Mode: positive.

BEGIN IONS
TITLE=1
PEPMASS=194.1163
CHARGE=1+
107.0486 24 C7H7O+ (C4H9NO lost)
108.0461 4
108.0542 4
108.9621 1
109.0572 3
135.0422 100 C8H7O2+ (C3H9N lost)
135.0763 2
136.0458 11
137.0466 2
150.9421 2
150.9586 1
156.8803 3
160.0798 2
194.1178 10 C11H16NO2+ (precursor)
END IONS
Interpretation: The ion is C11H16NO2+. Estimated probability 0.99. RT = 10.9 min

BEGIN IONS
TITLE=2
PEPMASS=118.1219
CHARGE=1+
100.1112 100 C6H14N+ (H2O lost)
101.1119 12
101.1181 6
103.0508 3
103.0610 2
118.1233 48 C6H16NO+ (precursor)
END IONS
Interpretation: Ion C6H16NO+, likely [M+H]+ of C6H15NO; structure open. Estimated probability 0.93. RT = 12.1 min.
Candidates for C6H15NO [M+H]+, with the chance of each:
- N,N-Diethylethanolamine, CCN(CC)CCO (0.34)
- not listed (0.66)

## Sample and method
Study organism: Environmental
Mass spectrometer: Agilent 6545 LC/Q-TOF
Run details: material: ex vivo human gut microbiome community
Dataset: Drug metabolism by the human gut microbiome
Accession: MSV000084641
